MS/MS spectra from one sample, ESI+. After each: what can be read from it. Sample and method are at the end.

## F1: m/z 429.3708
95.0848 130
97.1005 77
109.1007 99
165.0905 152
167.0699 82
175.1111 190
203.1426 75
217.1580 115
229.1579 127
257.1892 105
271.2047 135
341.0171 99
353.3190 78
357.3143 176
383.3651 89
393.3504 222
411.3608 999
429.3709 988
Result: C29H49O2+; most likely C29H48O2 as [M+H]+. No structure assigned. Retention 15.7 min.
Candidates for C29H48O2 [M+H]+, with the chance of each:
CCC(CCC(C)C1CCC2C3C(=O)C=C4CC(O)CCC4(C)C3CCC12C)C(C)C (0.12)
CCC(CCC(C)C1CCC2C3C(C=O)=C4CC(O)CCC4(C)C3CCC12C)C(C)C (0.08)
Stigmastane-3,6-dione, CCC(CCC(C)C1CCC2C3CC(=O)C4CC(=O)CCC4(C)C3CCC12C)C(C)C (0.04)
something else (0.76)

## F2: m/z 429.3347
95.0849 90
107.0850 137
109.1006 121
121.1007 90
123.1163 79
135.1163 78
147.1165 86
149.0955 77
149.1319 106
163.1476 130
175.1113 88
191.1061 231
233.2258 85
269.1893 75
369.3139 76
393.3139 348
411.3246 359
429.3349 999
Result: Main product ions: 411.3246 C28H43O2+, 393.3139 C28H41O+, 191.1061 C12H15O2+, 163.1476 C12H19+, 109.1006 C8H13+, 107.0850 C8H11+. C28H45O3+; most likely C28H44O3 as [M+H]+. No structure assigned. Retention 12.2 min.
Candidates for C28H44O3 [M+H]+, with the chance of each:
Ergosterol peroxide, CC(C)C(C)C=CC(C)C1CCC2C1(C)CCC1C23C=CC2(CC(O)CCC12C)OO3 (0.18)
CC1=CCCC2(C)C(CCC2C(C)C=CC(C)C(C)C)C(=O)CC2OC(CC1)CC2=O (0.07)
CC(C)C(C)C=CC(C)C1CCC2C(=CC3OOCC4=C3CC(O)CC4)CCCC21C (0.03)
something else (0.72)

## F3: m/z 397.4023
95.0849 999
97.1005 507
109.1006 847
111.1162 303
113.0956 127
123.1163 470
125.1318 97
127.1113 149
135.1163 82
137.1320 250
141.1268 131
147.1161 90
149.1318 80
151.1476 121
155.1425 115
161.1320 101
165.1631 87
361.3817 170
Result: C26H53O2+; most likely C26H52O2 as [M+H]+. No structure assigned. Retention 15.5 min.

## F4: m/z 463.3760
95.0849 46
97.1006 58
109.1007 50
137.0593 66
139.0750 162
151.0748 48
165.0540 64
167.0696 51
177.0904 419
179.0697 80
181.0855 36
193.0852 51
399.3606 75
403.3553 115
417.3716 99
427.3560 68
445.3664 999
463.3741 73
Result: C29H51O4+; most likely C29H50O4 as [M+H]+. No structure assigned. Retention 15.8 min.
Candidates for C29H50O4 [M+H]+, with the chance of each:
CC1=C(C)C(=O)C2(CCC(C)(O)CCCC(C)CCCC(C)CCCC(C)C)OC2(C)C1=O (0.12)
Alpha-Tocospiro A, CC(=O)C1(O)C(C)=C(C)C(=O)C12CCC(C)(CCCC(C)CCCC(C)CCCC(C)C)O2 (0.11)
CC1=C(CCC(C)(O)CCCC(C)CCCC(C)CCCC(C)C)C(=O)C2(C)OC2(C)C1=O (0.11)
CC(=O)C12OC(C)(CCCC(C)CCCC(C)CCCC(C)C)CCC1(O)C(=O)C(C)=C2C (0.05)
CC1=C2CCC(C)(CCCC(C)CCCC(C)CCCC(C)C)OC23OC3(C)C(C)(O)C1=O (0.03)
something else (0.58)

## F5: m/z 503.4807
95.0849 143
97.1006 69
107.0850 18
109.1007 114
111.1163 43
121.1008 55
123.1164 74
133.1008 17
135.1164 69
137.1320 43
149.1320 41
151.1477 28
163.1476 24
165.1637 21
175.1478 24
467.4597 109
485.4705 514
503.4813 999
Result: The ion is C34H63O2+. Class: Fatty Acyls. Retention 13.2 min.

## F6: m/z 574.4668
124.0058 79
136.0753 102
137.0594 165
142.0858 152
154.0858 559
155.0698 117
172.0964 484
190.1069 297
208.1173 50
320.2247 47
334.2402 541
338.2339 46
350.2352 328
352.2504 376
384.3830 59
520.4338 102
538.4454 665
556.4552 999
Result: Best ion formula, uncertain: C32H64NO7+. Retention 12.9 min.

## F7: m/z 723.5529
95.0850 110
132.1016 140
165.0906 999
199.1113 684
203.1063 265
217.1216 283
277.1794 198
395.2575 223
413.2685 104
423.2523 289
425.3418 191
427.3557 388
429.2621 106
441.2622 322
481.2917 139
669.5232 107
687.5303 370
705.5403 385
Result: C46H75O6+; most likely C46H74O6 as [M+H]+. No structure assigned. Retention 12.9 min.

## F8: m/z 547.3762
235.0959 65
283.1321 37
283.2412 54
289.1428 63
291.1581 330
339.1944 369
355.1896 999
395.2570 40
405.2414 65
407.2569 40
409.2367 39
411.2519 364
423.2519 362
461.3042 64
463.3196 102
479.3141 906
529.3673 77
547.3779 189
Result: Best ion formula, uncertain: C36H51O4+. This ion alone may not settle the call. Retention 12.1 min.

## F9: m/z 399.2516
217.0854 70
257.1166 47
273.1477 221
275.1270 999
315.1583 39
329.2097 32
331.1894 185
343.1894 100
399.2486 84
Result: Main product ions: 343.1894 C21H27O4+, 331.1894 C20H27O4+, 275.1270 C16H19O4+, 273.1477 C17H21O3+, 257.1166 C16H17O3+, 217.0854 C13H13O3+. The ion is C25H35O4+. Retention 10.9 min.

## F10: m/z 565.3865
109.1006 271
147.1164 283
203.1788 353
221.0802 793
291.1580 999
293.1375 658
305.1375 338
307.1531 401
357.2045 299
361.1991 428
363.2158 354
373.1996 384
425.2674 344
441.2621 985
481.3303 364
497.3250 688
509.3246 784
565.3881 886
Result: The ion is C36H53O5+. Retention 15.6 min.

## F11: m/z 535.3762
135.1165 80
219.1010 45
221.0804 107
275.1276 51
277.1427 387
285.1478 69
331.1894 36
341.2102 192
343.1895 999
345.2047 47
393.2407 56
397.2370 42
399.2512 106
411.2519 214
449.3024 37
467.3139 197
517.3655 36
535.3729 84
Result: Best ion formula, uncertain: C35H51O4+. Retention 11.7 min.

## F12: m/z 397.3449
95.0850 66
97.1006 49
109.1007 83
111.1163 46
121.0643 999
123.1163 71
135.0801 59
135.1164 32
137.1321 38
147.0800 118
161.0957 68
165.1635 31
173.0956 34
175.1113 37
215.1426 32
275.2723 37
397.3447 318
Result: Assigned ions: 147.0800 C10H11O+, 121.0643 C8H9O+. Best ion formula, uncertain: C28H45O+. Retention 17.2 min.

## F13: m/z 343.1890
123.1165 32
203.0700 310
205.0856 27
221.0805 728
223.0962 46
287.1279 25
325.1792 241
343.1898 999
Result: Main product ions: 221.0805 C12H13O4+, 203.0700 C12H11O3+. The ion is C21H27O4+. May be an in-source fragment. Retention 12.0 min.

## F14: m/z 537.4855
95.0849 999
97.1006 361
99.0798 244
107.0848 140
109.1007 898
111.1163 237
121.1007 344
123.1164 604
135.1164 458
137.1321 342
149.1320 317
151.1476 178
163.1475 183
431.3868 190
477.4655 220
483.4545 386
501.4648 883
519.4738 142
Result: The ion is C34H65O4+. Retention 14.6 min.

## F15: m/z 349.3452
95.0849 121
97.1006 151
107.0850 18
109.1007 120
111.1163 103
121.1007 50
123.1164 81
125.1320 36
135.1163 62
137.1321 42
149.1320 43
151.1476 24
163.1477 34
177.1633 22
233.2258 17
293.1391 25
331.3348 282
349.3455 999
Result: Fragments: 331.3348 C24H43+, 123.1164 C9H15+, 111.1163 C8H15+, 109.1007 C8H13+, 97.1006 C7H13+, 95.0849 C7H11+. The ion is C24H45O+. Retention 10.8 min.

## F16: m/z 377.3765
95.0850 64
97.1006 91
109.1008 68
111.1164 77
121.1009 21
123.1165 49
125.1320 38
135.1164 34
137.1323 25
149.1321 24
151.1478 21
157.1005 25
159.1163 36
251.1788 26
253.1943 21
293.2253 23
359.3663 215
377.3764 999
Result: Best ion formula, uncertain: C26H49O+. Retention 12.4 min.

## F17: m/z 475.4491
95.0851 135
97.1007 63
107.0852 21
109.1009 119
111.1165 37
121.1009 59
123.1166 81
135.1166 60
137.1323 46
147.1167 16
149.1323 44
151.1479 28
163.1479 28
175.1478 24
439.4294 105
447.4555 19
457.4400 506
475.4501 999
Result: The ion is C32H59O2+. Class: Fatty Acyls. Retention 11.0 min.

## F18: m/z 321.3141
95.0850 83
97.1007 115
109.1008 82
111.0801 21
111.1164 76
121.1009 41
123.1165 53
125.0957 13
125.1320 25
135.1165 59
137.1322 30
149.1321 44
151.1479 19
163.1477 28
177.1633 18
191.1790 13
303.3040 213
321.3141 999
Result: Fragment formulas: 303.3040 C22H39+, 97.1007 C7H13+. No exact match. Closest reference: Lactobacillic acid, CCCCCCC1CC1CCCCCCCCCC(=O)O ([M+H-H2O]+ 279.2682), shifted by +42.0470 (+C3H6). 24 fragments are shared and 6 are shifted. Ion formula C22H41O+. Retention 14.4 min.

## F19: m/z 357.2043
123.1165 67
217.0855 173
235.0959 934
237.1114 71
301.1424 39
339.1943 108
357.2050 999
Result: The ion is C22H29O4+. May be an in-source fragment. Retention 12.9 min.

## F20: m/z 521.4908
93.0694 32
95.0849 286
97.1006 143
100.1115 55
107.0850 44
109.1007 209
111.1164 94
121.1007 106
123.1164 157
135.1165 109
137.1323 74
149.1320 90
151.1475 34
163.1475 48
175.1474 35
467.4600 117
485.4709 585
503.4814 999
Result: The ion is C34H65O3+. Class: Fatty Acyls. Retention 13.1 min.

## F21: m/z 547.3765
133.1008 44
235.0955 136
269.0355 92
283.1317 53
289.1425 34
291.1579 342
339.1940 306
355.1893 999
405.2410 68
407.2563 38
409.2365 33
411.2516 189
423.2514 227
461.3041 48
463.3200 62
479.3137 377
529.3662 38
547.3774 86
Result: Level 4: C36H51O4+. Retention 11.8 min.

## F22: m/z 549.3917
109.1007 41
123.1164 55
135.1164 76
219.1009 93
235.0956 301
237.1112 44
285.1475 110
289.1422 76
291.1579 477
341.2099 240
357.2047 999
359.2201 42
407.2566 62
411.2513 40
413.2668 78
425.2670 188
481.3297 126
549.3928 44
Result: Best ion formula, uncertain: C36H53O4+. Class: Prenol lipids. Retention 12.9 min.

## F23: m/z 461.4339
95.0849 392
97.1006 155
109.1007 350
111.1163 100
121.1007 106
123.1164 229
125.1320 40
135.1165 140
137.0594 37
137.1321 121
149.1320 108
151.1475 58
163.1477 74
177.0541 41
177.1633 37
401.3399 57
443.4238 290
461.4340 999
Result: Fragments: 443.4238 C31H55O+, 109.1007 C8H13+, 95.0849 C7H11+. Best ion formula, uncertain: C31H57O2+. Retention 13.3 min.

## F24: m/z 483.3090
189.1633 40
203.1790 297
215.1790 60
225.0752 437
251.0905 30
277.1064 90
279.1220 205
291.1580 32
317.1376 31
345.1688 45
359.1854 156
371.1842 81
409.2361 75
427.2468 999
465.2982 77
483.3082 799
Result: Assigned ions: 427.2468 C26H35O5+, 225.0752 C11H13O5+. Best ion formula, uncertain: C30H43O5+. Retention 14.0 min.

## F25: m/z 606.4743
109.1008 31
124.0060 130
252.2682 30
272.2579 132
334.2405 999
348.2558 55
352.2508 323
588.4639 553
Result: C33H68NO6S+; most likely C33H67NO6S as [M+H]+. No structure assigned. Class: Fatty Acyls. Retention 13.3 min.
Candidates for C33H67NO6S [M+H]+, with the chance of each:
CC(C)CCCCCCCCCCCC(O)C(=O)NC(CS(=O)(=O)O)C(O)CCCCCCCCCCCC(C)C (in silico) (0.07)
CCCCCCCCCCCCCCC(O)C(=O)NC(CS(=O)(=O)O)C(O)CCCCCCCCCCCCCC (0.04)
something else (0.89)

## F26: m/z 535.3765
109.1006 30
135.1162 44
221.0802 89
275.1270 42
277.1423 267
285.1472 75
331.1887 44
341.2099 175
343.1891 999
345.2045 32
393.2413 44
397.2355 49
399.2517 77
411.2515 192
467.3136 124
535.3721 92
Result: Best ion formula, uncertain: C35H51O4+. Retention 16.0 min.

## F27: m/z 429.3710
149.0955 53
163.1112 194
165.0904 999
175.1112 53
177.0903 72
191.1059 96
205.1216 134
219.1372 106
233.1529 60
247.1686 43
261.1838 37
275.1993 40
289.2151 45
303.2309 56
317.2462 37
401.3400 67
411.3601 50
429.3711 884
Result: The ion is C29H49O2+. Class: Prenol lipids. Retention 16.4 min.

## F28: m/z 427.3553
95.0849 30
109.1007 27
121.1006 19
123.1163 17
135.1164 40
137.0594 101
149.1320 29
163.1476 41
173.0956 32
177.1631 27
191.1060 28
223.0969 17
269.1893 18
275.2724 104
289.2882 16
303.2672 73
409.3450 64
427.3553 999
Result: Fragment formulas: 409.3450 C29H45O+, 303.2672 C21H35O+, 275.2724 C20H35+, 137.0594 C8H9O2+. The ion is C29H47O2+. Retention 14.7 min.

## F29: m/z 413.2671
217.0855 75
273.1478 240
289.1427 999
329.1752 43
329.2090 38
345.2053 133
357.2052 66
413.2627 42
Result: The ion is C26H37O4+. Retention 11.8 min.

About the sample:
Source given for the study: soil microbial community
MS platform: LTQ Orbitrap Velos Pro
Time: 20 min after wet-up
Method: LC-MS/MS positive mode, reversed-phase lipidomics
Material: arid grassland soil
Treatment: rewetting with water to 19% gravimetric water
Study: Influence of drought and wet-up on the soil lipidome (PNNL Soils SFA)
